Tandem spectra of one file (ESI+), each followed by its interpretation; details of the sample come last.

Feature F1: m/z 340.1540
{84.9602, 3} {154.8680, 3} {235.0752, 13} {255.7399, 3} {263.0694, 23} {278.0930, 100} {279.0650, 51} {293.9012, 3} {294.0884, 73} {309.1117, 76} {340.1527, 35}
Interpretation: Level 3: C20H21NO4 | [M+H]+ | Nantenine or isomer | COc1cc2c3c(c1OC)-c1cc4c(cc1CC3N(C)CC2)OCO4. Retention 3.8 min.
Peak formulas, by exact mass: 235.0752: C16H11O2+ (loss of C4H11NO2) | 263.0694: C17H11O3+ (loss of C3H11NO) | 278.0930: C18H14O3+• | 294.0884: C18H14O4+• | 309.1117: C19H17O4+ (loss of CH5N) | 340.1527: C20H22NO4+ (precursor)

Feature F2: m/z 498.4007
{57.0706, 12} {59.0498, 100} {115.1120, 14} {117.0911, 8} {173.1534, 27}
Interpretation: Ion C25H56NO8+, likely [M+NH4]+ of C25H52O8; structure open. (p = 0.96). Retention 6.5 min.
Peak formulas, by exact mass: 57.0706: C4H9+ | 59.0498: C3H7O+ | 115.1120: C7H15O+ | 117.0911: C6H13O2+ | 173.1534: C10H21O2+
Candidates for C25H52O8 [M+NH4]+, with the chance of each: CCCCOCC(C)OCC(C)OCC(C)OCC(C)OCC(C)OCC(C)OCC(C)O (0.25) | CCCCOC(C)COC(C)COC(C)COC(C)COC(C)COC(C)COC(C)CO (0.07) | other (0.68)

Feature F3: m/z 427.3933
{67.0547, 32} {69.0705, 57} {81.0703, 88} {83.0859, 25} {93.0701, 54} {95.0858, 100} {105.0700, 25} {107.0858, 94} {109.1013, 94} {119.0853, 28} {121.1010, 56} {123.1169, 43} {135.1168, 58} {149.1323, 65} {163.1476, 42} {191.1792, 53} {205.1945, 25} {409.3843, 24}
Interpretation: Ion C30H51O+, likely [M+H]+ of C30H50O; structure open. Class: Prenol lipids. (p = 0.94). Retention 8.6 min.
Peak formulas, by exact mass: 67.0547: C5H7+ | 69.0705: C5H9+ | 81.0703: C6H9+ | 83.0859: C6H11+ | 93.0701: C7H9+ | 95.0858: C7H11+ | 105.0700: C8H9+ | 107.0858: C8H11+ | 109.1013: C8H13+ | 119.0853: C9H11+ | 121.1010: C9H13+ | 123.1169: C9H15+ | 135.1168: C10H15+ | 149.1323: C11H17+ | 163.1476: C12H19+ | 191.1792: C14H23+ | 205.1945: C15H25+ | 409.3843: C30H49+ (loss of H2O)
Candidates for C30H50O [M+H]+, with the chance of each: Friedelin, CC1C(=O)CCC2C1(C)CCC1C2(C)CCC2(C)C3CC(C)(C)CCC3(C)CCC12C (0.29) | Germanicol, CC1(C)C=C2C3CCC4C5(C)CCC(O)C(C)(C)C5CCC4(C)C3(C)CCC2(C)CC1 (0.08) | CC1C(=O)CCC2C1(C)CCC1(C)C3(C)CCC4(C)CCC(C)(C)CC4C3CCC21C (0.05) | CC1CC(C)(C)CC2C1CCC1(C)C3CCC4(C)C(C)C(=O)CCC4C3(C)CCC21C (0.03) | other (0.55)

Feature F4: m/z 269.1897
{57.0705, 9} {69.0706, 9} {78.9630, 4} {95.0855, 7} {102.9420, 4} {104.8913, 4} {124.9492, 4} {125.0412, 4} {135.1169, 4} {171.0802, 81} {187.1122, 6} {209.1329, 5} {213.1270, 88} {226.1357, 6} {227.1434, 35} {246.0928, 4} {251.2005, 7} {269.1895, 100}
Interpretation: The ion is C19H25O+. (p = 1.00). Retention 7.1 min.
Peak formulas, by exact mass: 57.0705: C4H9+ | 69.0706: C5H9+ | 95.0855: C7H11+ (loss of C12H14O) | 135.1169: C10H15+ (loss of C9H10O) | 171.0802: C12H11O+ (loss of C7H14) | 187.1122: C13H15O+ (loss of C6H10) | 209.1329: C16H17+ (loss of C3H8O) | 213.1270: C15H17O+ (loss of C4H8) | 227.1434: C16H19O+ (loss of C3H6) | 269.1895: C19H25O+ (precursor)

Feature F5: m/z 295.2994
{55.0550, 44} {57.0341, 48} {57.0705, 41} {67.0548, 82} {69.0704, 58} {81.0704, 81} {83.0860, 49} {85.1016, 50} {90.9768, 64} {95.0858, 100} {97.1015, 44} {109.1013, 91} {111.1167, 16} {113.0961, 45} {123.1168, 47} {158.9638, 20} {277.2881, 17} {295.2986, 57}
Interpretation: The ion is C20H39O+. (p = 0.99). Retention 8.1 min.
Peak formulas, by exact mass: 55.0550: C4H7+ | 57.0341: C3H5O+ | 57.0705: C4H9+ | 67.0548: C5H7+ | 69.0704: C5H9+ | 81.0704: C6H9+ | 83.0860: C6H11+ | 85.1016: C6H13+ | 95.0858: C7H11+ | 97.1015: C7H13+ (loss of C13H26O) | 109.1013: C8H13+ (loss of C12H26O) | 111.1167: C8H15+ (loss of C12H24O) | 113.0961: C7H13O+ (loss of C13H26) | 123.1168: C9H15+ (loss of C11H24O) | 277.2881: C20H37+ (loss of H2O) | 295.2986: C20H39O+ (precursor)

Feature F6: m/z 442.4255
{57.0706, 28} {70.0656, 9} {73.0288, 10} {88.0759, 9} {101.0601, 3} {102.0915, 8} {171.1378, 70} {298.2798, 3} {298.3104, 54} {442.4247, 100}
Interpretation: The ion is C27H56NO3+. (p = 0.97). Retention 8.0 min.
Peak formulas, by exact mass: 57.0706: C4H9+ | 70.0656: C4H8N+ | 73.0288: C3H5O2+ | 88.0759: C4H10NO+ | 101.0601: C5H9O2+ | 102.0915: C5H12NO+ | 171.1378: C10H19O2+ | 298.3104: C19H40NO+ (loss of C8H16O2) | 442.4247: C27H56NO3+ (precursor)

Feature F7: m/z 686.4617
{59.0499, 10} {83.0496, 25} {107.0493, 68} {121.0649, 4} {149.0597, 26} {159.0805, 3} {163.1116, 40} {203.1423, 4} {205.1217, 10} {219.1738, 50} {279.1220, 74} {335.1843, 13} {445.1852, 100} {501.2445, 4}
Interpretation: Ion C40H64NO8+, likely [M+NH4]+ of C40H60O8; structure open. (p = 0.95). Retention 8.8 min.
Peak formulas, by exact mass: 59.0499: C3H7O+ | 83.0496: C5H7O+ | 107.0493: C7H7O+ | 149.0597: C9H9O2+ | 163.1116: C11H15O+ | 203.1423: C14H19O+ | 205.1217: C13H17O2+ | 219.1738: C15H23O+ | 279.1220: C15H19O5+ | 335.1843: C19H27O5+ | 445.1852: C24H29O8+
Candidates for C40H60O8 [M+NH4]+, with the chance of each: CC(C)(C)c1cc(CCC(=O)OCC2(COC(=O)CCc3cc(C(C)(C)C)c(O)c(C(C)(C)C)c3)COCOC2)cc(C(C)(C)C)c1O (in silico) (0.19) | CC(COC=O)(COC(=O)CCc1cc(C(C)(C)C)c(O)c(C(C)(C)C)c1)COC(=O)CCc1cc(C(C)(C)C)c(O)c(C(C)(C)C)c1 (0.05) | other (0.76)

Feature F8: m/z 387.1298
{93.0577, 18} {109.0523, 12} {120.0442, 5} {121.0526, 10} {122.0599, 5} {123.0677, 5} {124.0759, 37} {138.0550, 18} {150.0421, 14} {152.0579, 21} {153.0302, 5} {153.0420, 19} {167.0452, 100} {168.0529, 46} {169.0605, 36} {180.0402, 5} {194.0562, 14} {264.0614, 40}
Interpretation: Ion C18H19N4O6+, likely [M+H]+ of C18H18N4O6; structure open. (p = 0.94). Retention 7.1 min.
Peak formulas, by exact mass: 93.0577: C6H7N+• | 109.0523: C6H7NO+• | 120.0442: C7H6NO+ | 122.0599: C7H8NO+ | 124.0759: C7H10NO+ | 138.0550: C7H8NO2+ | 150.0421: C7H6N2O2+• | 152.0579: C7H8N2O2+• | 153.0302: C6H5N2O3+ | 153.0420: C7H7NO3+• | 167.0452: C7H7N2O3+ | 168.0529: C7H8N2O3+• | 169.0605: C7H9N2O3+ | 180.0402: C7H6N3O3+ | 194.0562: C8H8N3O3+ (loss of C10H11NO3) | 264.0614: C11H10N3O5+ (loss of C7H9NO)
Candidates for C18H18N4O6 [M+H]+, with the chance of each: COc1cc([N+](=O)[O-])ccc1N=NC(C(C)=O)C(=O)Nc1ccccc1OC (0.49) | COc1ccc(N=NC(C(C)=O)C(=O)Nc2ccccc2OC)c([N+](=O)[O-])c1 (0.18) | other (0.33)

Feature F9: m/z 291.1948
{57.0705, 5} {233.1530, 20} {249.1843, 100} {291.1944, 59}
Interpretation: The ion is C18H27O3+. (p = 1.00). Retention 6.3 min.
Peak formulas, by exact mass: 57.0705: C4H9+ | 233.1530: C15H21O2+ (loss of C3H6O) | 249.1843: C16H25O2+ (loss of C2H2O) | 291.1944: C18H27O3+ (precursor)

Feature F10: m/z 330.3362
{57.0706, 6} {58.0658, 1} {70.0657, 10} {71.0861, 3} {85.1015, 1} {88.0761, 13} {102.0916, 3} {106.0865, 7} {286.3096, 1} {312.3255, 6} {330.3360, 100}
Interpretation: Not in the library, but it fragments like Lauryldiethanolamine (CCCCCCCCCCCCN(CCO)CCO) offset by +56.0626 = +C4H8. (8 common, 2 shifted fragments) Ion C20H44NO2+, neutral C20H43NO2. Suggests C4H8 more (longer chain). Retention 6.5 min.
Peak formulas, by exact mass: 57.0706: C4H9+ | 58.0658: C3H8N+ | 70.0657: C4H8N+ | 71.0861: C5H11+ | 85.1015: C6H13+ | 88.0761: C4H10NO+ | 102.0916: C5H12NO+ | 106.0865: C4H12NO2+ | 286.3096: C18H40NO+ (loss of C2H4O) | 312.3255: C20H42NO+ (loss of H2O) | 330.3360: C20H44NO2+ (precursor)

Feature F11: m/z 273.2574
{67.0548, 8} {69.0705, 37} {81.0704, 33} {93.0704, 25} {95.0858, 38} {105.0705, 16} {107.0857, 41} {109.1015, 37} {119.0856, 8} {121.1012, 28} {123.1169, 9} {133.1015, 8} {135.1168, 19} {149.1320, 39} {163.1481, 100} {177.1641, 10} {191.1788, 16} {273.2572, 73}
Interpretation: The ion is C20H33+. (p = 1.00). Retention 8.2 min.
Peak formulas, by exact mass: 67.0548: C5H7+ | 69.0705: C5H9+ | 81.0704: C6H9+ (loss of C14H24) | 93.0704: C7H9+ (loss of C13H24) | 95.0858: C7H11+ (loss of C13H22) | 105.0705: C8H9+ (loss of C12H24) | 107.0857: C8H11+ (loss of C12H22) | 109.1015: C8H13+ (loss of C12H20) | 119.0856: C9H11+ (loss of C11H22) | 121.1012: C9H13+ (loss of C11H20) | 123.1169: C9H15+ (loss of C11H18) | 133.1015: C10H13+ (loss of C10H20) | 135.1168: C10H15+ (loss of C10H18) | 149.1320: C11H17+ (loss of C9H16) | 163.1481: C12H19+ (loss of C8H14) | 177.1641: C13H21+ (loss of C7H12) | 191.1788: C14H23+ (loss of C6H10) | 273.2572: C20H33+ (precursor)

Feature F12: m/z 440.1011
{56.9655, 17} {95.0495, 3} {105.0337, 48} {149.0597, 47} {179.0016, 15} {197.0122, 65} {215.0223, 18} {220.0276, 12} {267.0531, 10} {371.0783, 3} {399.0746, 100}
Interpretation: Formula only (level 4): ion C19H22NO9S+; adduct uncertain. Retention 6.0 min.
Peak formulas, by exact mass: 105.0337: C7H5O+ | 149.0597: C9H9O2+ | 179.0016: C5H7O5S+ | 197.0122: C5H9O6S+ | 215.0223: C5H11O7S+ | 220.0276: C7H10NO5S+ | 267.0531: C9H15O7S+ (loss of C10H7NO2) | 399.0746: C17H19O9S+ (loss of C2H3N)

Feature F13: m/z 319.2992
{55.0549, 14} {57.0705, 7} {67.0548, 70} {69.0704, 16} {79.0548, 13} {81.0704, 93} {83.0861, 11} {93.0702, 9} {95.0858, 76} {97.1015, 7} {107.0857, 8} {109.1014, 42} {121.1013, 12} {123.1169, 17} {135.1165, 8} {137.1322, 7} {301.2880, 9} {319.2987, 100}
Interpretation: The ion is C22H39O+. Class: Fatty Acyls. (p = 1.00). Retention 8.7 min.
Peak formulas, by exact mass: 55.0549: C4H7+ | 57.0705: C4H9+ | 67.0548: C5H7+ | 69.0704: C5H9+ | 79.0548: C6H7+ | 81.0704: C6H9+ | 83.0861: C6H11+ | 93.0702: C7H9+ | 95.0858: C7H11+ | 97.1015: C7H13+ | 107.0857: C8H11+ | 109.1014: C8H13+ | 121.1013: C9H13+ (loss of C13H26O) | 123.1169: C9H15+ (loss of C13H24O) | 135.1165: C10H15+ (loss of C12H24O) | 137.1322: C10H17+ (loss of C12H22O) | 301.2880: C22H37+ (loss of H2O) | 319.2987: C22H39O+ (precursor)

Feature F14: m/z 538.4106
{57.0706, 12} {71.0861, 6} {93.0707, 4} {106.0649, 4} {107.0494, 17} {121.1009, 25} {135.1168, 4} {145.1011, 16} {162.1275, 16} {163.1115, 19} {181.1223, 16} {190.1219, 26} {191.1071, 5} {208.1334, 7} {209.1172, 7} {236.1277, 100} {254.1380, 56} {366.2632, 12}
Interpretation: Precursor ion composition C31H56NO6+; no structure assigned. Retention 9.1 min.
Peak formulas, by exact mass: 57.0706: C4H9+ | 71.0861: C5H11+ | 93.0707: C7H9+ | 107.0494: C7H7O+ | 121.1009: C9H13+ | 135.1168: C10H15+ | 145.1011: C11H13+ | 162.1275: C11H16N+ | 163.1115: C11H15O+ | 181.1223: C11H17O2+ | 191.1071: C12H15O2+ | 208.1334: C12H18NO2+ | 209.1172: C12H17O3+ | 236.1277: C13H18NO3+ | 254.1380: C13H20NO4+ | 366.2632: C21H36NO4+ (loss of C10H20O2)

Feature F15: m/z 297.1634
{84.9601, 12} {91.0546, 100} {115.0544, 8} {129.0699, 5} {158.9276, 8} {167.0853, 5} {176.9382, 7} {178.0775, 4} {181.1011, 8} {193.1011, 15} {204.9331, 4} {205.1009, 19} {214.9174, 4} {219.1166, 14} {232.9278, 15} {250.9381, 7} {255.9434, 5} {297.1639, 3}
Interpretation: The ion is C23H21+. (p = 0.94). Retention 6.9 min.
Peak formulas, by exact mass: 91.0546: C7H7+ | 115.0544: C9H7+ (loss of C14H14) | 129.0699: C10H9+ (loss of C13H12) | 167.0853: C13H11+ (loss of C10H10) | 181.1011: C14H13+ (loss of C9H8) | 193.1011: C15H13+ (loss of C8H8) | 205.1009: C16H13+ (loss of C7H8) | 219.1166: C17H15+ (loss of C6H6) | 297.1639: C23H21+ (precursor)

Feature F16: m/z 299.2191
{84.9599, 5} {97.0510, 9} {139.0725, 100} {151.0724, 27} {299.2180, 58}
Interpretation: Ion C13H27N6O2+, likely [M+H]+ of C13H26N6O2; structure open. Class: Triazines. (p = 0.98). Retention 4.3 min.
Candidates for C13H26N6O2 [M+H]+, with the chance of each: 2-N,4-N-bis(butoxymethyl)-1,3,5-triazine-2,4,6-triamine, CCCCOCNc1nc(N)nc(NCOCCCC)n1 (0.42) | 2-N,2-N-bis(butoxymethyl)-1,3,5-triazine-2,4,6-triamine, CCCCOCN(COCCCC)c1nc(N)nc(N)n1 (0.22) | other (0.36)

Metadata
MS platform: Q Exactive Plus
Preparation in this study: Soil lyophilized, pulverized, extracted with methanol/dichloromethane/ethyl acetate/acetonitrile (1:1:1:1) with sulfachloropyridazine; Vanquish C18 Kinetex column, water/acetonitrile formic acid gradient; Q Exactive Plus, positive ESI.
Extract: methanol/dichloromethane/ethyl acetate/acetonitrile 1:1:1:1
Material: backyard soil
Setting: city: Citrus Heights
Method: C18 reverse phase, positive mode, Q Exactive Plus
State: CA
Data set: Universtiy of Oklahoma USA soils 2019
